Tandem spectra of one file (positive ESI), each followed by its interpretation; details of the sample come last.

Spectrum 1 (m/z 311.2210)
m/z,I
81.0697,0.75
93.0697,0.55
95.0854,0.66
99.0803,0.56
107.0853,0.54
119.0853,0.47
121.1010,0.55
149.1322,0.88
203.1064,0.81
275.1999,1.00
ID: Fragments: 275.1999 C18H27O2+, 149.1322 C11H17+, 81.0697 C6H9+. Ion formula C18H31O4+; adduct and structure open. (p = 1.00). Retention 4.1 min.

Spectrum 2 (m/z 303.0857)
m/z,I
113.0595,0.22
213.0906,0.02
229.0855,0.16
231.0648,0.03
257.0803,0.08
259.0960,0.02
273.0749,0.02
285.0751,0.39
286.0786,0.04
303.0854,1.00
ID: Likely formula C16H14O6 ([M+H]+, ion C16H15O6+). (p = 0.92). Retention 4.1 min.

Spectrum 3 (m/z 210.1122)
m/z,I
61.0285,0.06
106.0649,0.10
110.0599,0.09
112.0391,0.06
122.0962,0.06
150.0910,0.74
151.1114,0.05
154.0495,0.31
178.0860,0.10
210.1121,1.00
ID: Fragments: 154.0495 C7H8NO3+, 150.0910 C9H12NO+, 106.0649 C7H8N+. Ion formula C11H16NO3+; adduct and structure open. (p = 0.99). Retention 4.1 min.

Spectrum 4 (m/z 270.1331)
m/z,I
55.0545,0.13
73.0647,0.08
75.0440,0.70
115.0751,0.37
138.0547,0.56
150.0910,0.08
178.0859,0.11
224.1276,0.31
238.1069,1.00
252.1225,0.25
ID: Assigned ions: 252.1225 C13H18NO4+, 238.1069 C12H16NO4+, 224.1276 C12H18NO3+, 138.0547 C7H8NO2+, 115.0751 C6H11O2+, 75.0440 C3H7O2+. Likely formula C13H19NO5 ([M+H]+, ion C13H20NO5+). (p = 0.89). Retention 4.1 min.

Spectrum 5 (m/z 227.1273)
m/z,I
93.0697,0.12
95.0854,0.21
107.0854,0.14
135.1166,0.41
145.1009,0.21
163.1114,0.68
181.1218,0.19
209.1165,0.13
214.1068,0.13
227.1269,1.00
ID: Main product ions: 163.1114 C11H15O+, 145.1009 C11H13+, 135.1166 C10H15+, 95.0854 C7H11+. Likely formula C12H18O4 ([M+H]+, ion C12H19O4+). (p = 0.90). Retention 4.1 min.

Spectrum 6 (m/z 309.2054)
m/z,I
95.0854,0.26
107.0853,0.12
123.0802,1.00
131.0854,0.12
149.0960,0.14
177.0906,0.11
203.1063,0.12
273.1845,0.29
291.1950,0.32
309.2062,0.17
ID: Assigned ions: 291.1950 C18H27O3+, 273.1845 C18H25O2+, 123.0802 C8H11O+, 95.0854 C7H11+. Ion formula C18H29O4+; adduct and structure open. (p = 1.00). Retention 4.1 min.

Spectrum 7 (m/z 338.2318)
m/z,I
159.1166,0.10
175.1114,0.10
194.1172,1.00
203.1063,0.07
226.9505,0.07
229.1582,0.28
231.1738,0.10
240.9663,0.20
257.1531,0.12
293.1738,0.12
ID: Main product ions: 229.1582 C16H21O+, 194.1172 C11H16NO2+. Ion formula C19H32NO4+; adduct and structure open. (p = 0.90). Retention 4.1 min.

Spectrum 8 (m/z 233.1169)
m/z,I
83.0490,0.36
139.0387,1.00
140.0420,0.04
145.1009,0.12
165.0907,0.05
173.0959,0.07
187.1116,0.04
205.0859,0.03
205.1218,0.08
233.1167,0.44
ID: Main product ions: 139.0387 C7H7O3+, 83.0490 C5H7O+. Ion formula C14H17O3+; adduct and structure open. (p = 1.00). Retention 4.1 min.

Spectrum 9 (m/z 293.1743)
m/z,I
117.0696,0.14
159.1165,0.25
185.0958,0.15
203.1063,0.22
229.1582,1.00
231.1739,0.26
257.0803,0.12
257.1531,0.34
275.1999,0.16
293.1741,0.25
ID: Fragment formulas: 257.1531 C17H21O2+, 229.1582 C16H21O+. Ion formula C17H25O4+; adduct and structure open. (p = 0.99). Retention 4.1 min.

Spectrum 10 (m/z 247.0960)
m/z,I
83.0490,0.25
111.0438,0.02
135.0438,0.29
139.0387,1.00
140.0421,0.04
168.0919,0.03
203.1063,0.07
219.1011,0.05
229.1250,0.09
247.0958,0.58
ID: Ion formula C14H15O4+; adduct and structure open. (p = 1.00). Retention 4.2 min.

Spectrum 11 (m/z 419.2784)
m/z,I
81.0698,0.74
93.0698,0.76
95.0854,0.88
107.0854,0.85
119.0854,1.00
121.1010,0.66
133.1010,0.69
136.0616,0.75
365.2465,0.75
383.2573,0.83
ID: Main product ions: 383.2573 C25H35O3+, 119.0854 C9H11+, 107.0854 C8H11+, 95.0854 C7H11+. Likely formula C25H38O5 ([M+H]+, ion C25H39O5+). (p = 0.74). Retention 4.2 min.

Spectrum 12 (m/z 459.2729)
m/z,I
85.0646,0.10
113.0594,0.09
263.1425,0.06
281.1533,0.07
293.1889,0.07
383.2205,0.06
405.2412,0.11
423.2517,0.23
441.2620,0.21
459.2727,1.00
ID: Fragment formulas: 441.2620 C27H37O5+, 423.2517 C27H35O4+, 405.2412 C27H33O3+, 281.1533 C19H21O2+, 113.0594 C6H9O2+, 85.0646 C5H9O+. Ion formula C27H39O6+; adduct and structure open. (p = 1.00). Retention 4.2 min.

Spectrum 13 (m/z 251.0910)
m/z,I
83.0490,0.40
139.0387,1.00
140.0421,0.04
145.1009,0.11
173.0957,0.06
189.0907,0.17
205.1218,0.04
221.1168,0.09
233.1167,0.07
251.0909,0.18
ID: Main product ions: 189.0907 C12H13O2+, 139.0387 C7H7O3+, 83.0490 C5H7O+. Likely formula C13H14O5 ([M+H]+, ion C13H15O5+). (p = 0.93). Retention 4.2 min.

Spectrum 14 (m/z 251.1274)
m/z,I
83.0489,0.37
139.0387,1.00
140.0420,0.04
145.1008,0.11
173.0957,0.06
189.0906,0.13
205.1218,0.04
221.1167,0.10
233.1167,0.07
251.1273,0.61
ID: Main product ions: 233.1167 C14H17O3+, 221.1167 C13H17O3+, 189.0906 C12H13O2+, 145.1008 C11H13+, 139.0387 C7H7O3+, 83.0489 C5H7O+. Likely formula C14H18O4 ([M+H]+, ion C14H19O4+). Class: Pyrans. (p = 0.97). Retention 4.2 min.

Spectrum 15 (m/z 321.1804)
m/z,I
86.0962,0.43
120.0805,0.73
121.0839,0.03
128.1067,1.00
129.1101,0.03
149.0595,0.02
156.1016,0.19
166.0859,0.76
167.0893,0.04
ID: Peaks explained: 166.0859 C9H12NO2+, 128.1067 C7H14NO+. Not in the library, but it fragments like Valylphenylalanine (CC(C)C(N)C(=O)NC(Cc1ccccc1)C(=O)O) offset by +56.0262 = +C3H4O. 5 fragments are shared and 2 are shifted. Likely C17H24N2O4, observed as [M+H]+. Treat the relationship as a lead only. Retention 4.2 min.

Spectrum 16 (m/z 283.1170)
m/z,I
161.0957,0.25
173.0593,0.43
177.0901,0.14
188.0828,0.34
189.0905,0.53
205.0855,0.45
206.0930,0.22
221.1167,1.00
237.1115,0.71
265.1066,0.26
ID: Fragments: 265.1066 C14H17O5+, 237.1115 C13H17O4+, 221.1167 C13H17O3+, 205.0855 C12H13O3+, 189.0905 C12H13O2+, 173.0593 C11H9O2+. Likely formula C14H18O6 ([M+H]+, ion C14H19O6+). (p = 0.92). Retention 4.2 min.

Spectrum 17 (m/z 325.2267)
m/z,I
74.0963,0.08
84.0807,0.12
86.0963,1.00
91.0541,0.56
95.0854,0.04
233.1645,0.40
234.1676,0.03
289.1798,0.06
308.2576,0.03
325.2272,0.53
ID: Neutral losses: C7H8 (toluene) to 233.1645. Diagnostic: 91.0541 benzyl/tropylium. [M]+ of Denatonium (C21H29N2O); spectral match. C(c1ccccc1)[N+](CC)(CC)CC(=O)Nc1c(C)cccc1C Stereochemistry is not determined. Class: Carboxylic acids and derivatives. Retention 4.3 min.

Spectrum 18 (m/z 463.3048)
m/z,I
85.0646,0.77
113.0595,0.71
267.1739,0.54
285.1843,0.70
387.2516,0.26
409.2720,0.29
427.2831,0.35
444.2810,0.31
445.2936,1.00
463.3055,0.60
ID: Fragment formulas: 445.2936 C27H41O5+, 285.1843 C19H25O2+, 113.0595 C6H9O2+, 85.0646 C5H9O+. Ion formula C27H43O6+; adduct and structure open. Class: Steroids and steroid derivatives. (p = 1.00). Retention 4.3 min.

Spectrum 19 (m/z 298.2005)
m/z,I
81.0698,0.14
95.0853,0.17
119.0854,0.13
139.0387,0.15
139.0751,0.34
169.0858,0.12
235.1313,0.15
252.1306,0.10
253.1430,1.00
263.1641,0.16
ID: Likely formula C16H24O4 ([M+NH4]+, ion C16H28NO4+). (p = 0.98). Retention 4.3 min.

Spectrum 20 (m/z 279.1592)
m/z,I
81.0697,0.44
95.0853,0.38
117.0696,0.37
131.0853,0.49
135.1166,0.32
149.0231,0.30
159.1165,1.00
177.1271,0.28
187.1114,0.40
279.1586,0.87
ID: Peaks explained: 159.1165 C12H15+, 131.0853 C10H11+. Ion formula C16H23O4+; adduct and structure open. (p = 0.99). Retention 4.3 min.

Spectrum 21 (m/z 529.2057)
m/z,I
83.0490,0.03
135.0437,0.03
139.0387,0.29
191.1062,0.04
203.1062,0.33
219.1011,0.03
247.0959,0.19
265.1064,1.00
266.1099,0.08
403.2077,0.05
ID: Fragment formulas: 265.1064 C14H17O5+, 203.1062 C13H15O2+, 139.0387 C7H7O3+. Ion formula C28H33O10+; adduct and structure open. (p = 0.99). Retention 4.3 min.

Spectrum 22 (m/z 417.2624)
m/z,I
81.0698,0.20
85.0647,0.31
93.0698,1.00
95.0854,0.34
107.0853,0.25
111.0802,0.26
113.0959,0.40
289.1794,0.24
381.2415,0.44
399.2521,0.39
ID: Fragments: 399.2521 C25H35O4+, 381.2415 C25H33O3+, 113.0959 C7H13O+, 93.0698 C7H9+. Ion formula C25H37O5+; adduct and structure open. (p = 1.00). Retention 4.3 min.

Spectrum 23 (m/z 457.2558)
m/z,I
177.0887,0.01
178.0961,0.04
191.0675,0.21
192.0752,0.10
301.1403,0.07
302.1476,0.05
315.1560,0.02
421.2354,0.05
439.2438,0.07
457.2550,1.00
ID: Main product ions: 439.2438 C25H36NaO5+, 301.1403 C16H22NaO4+, 191.0675 C9H12NaO3+. Likely formula C25H38O6 ([M+Na]+, ion C25H38NaO6+). (p = 0.95). Retention 4.3 min.

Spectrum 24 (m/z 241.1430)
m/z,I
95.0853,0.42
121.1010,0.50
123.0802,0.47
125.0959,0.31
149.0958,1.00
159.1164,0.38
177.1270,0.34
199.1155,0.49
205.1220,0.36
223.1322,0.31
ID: Assigned ions: 149.0958 C10H13O+, 123.0802 C8H11O+, 95.0853 C7H11+. Likely formula C13H20O4 ([M+H]+, ion C13H21O4+). (p = 0.94). Retention 4.3 min.

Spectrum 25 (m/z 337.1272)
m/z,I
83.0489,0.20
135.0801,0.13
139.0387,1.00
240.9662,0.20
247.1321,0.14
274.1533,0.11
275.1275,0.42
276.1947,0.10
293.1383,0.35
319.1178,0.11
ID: Fragments: 293.1383 C16H21O5+, 275.1275 C16H19O4+, 247.1321 C15H19O3+, 139.0387 C7H7O3+, 135.0801 C9H11O+, 83.0489 C5H7O+. Likely formula C17H20O7 ([M+H]+, ion C17H21O7+). (p = 0.87). Retention 4.4 min.

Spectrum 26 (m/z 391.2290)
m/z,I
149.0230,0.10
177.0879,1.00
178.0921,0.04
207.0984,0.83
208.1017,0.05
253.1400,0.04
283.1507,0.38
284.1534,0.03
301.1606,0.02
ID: Main product ions: 301.1606 C11H21N6O4+, 207.0984 C8H11N6O+, 177.0879 C7H9N6+. [M+H]+, C15H30N6O6, COCN(COC)c1nc(N(COC)COC)nc(N(COC)COC)n1, Hexa(methoxymethyl)melamine [level 2] Stereochemistry is not determined. Belongs to Organic nitrogen compounds > Organonitrogen compounds. Retention 4.4 min.

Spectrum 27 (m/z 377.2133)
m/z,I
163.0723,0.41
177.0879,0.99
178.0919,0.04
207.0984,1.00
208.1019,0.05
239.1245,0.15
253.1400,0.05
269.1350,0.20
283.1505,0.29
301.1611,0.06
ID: Fragments: 207.0984 C8H11N6O+, 177.0879 C7H9N6+. Level 2: C14H28N6O6 | [M+H]+ | COCN(CO)c1nc(N(COC)COC)nc(N(COC)COC)n1. Retention 4.4 min.

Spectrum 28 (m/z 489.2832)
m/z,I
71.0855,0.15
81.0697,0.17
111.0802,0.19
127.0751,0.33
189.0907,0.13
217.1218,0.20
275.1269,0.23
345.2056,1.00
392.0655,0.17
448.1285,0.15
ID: Assigned ions: 345.2056 C21H29O4+, 275.1269 C16H19O4+, 217.1218 C14H17O2+, 127.0751 C7H11O2+. Best ion formula, uncertain: C28H41O7+. (p = 0.76). Retention 4.4 min.

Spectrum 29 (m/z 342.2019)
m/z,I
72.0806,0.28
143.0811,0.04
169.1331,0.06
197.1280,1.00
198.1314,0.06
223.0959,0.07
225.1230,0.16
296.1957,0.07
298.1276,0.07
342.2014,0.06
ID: Fragment formulas: 296.1957 C15H26N3O3+, 225.1230 C11H17N2O3+, 197.1280 C10H17N2O2+, 72.0806 C4H10N+. Likely formula C16H27N3O5 ([M+H]+, ion C16H28N3O5+). Class: Carboxylic acids and derivatives. (p = 0.84). Retention 4.4 min.

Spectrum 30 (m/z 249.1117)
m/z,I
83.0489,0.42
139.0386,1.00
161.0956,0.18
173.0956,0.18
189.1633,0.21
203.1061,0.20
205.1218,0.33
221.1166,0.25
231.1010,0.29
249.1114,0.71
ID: Peaks explained: 139.0386 C7H7O3+, 83.0489 C5H7O+. Ion formula C14H17O4+; adduct and structure open. (p = 1.00). Retention 4.4 min.

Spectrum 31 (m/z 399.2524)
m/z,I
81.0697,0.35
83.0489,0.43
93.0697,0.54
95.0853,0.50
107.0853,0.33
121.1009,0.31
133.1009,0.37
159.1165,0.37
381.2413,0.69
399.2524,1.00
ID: Ion formula C25H35O4+; adduct and structure open. (p = 1.00). Retention 4.4 min.

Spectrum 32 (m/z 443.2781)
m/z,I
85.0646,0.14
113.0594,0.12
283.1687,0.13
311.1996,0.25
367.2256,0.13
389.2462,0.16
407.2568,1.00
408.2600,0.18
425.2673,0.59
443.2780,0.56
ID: Fragments: 425.2673 C27H37O4+, 407.2568 C27H35O3+, 389.2462 C27H33O2+, 311.1996 C21H27O2+. Ion formula C27H39O5+; adduct and structure open. (p = 1.00). Retention 4.4 min.

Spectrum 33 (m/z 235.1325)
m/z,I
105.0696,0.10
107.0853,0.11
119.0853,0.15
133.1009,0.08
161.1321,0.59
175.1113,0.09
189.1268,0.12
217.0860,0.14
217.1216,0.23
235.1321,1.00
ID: Main product ions: 217.1216 C14H17O2+, 161.1321 C12H17+, 119.0853 C9H11+. Ion formula C14H19O3+; adduct and structure open. (p = 1.00). Retention 4.4 min.

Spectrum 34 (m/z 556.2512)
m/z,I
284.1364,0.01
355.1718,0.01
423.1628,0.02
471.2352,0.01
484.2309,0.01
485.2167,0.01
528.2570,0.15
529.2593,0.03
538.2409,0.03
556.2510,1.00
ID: Fragments: 538.2409 C29H33N5NaO4+, 528.2570 C28H35N5NaO4+. Likely formula C29H35N5O5 ([M+Na]+, ion C29H35N5NaO5+). Class: Carboxylic acids and derivatives. (p = 0.99). Retention 4.4 min.

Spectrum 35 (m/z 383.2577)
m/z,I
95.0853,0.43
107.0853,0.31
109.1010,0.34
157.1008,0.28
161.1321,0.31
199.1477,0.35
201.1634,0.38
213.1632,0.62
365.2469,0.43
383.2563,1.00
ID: Main product ions: 365.2469 C25H33O2+, 213.1632 C16H21+, 201.1634 C15H21+, 199.1477 C15H19+, 109.1010 C8H13+, 95.0853 C7H11+. Best ion formula, uncertain: C25H35O3+. (p = 0.81). Retention 4.4 min.

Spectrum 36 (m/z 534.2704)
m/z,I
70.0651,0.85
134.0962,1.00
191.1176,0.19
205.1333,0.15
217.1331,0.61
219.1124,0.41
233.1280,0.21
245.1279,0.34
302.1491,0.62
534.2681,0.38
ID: Main product ions: 302.1491 C16H20N3O3+, 217.1331 C13H17N2O+, 134.0962 C9H12N+, 70.0651 C4H8N+. Likely formula C29H35N5O5 ([M+H]+, ion C29H36N5O5+). Class: Carboxylic acids and derivatives. (p = 1.00). Retention 4.4 min.
Candidates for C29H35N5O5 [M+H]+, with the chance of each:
CC1NC(=O)C(Cc2ccccc2)N(C)C(=O)CNC(=O)C(Cc2ccccc2)NC(=O)C2CCCN2C1=O (in silico) 0.20
none of these 0.80

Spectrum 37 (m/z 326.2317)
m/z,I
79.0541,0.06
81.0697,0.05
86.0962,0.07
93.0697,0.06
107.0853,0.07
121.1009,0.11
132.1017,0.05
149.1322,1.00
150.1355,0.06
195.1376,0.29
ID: Peaks explained: 195.1376 C12H19O2+, 149.1322 C11H17+, 107.0853 C8H11+, 93.0697 C7H9+, 86.0962 C5H12N+, 79.0541 C6H7+. Ion formula C18H32NO4+; adduct and structure open. (p = 1.00). Retention 4.4 min.

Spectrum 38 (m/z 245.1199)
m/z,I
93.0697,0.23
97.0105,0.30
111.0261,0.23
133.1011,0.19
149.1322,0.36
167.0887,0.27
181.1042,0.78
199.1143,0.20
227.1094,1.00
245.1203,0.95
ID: Ion formula C12H21O3S+; adduct and structure open. (p = 0.99). Retention 4.4 min.

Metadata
Organism or sample type: Alternaria
Instrument: Q Exactive
Preparation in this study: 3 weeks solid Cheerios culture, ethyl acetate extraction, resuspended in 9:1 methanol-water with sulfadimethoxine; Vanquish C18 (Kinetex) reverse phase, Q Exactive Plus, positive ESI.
Material: fungal culture extract
Extract: ethyl acetate
Time: 3 weeks
Method: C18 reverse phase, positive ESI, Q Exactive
Dataset: Chemical and Genetic Fungal Diversity
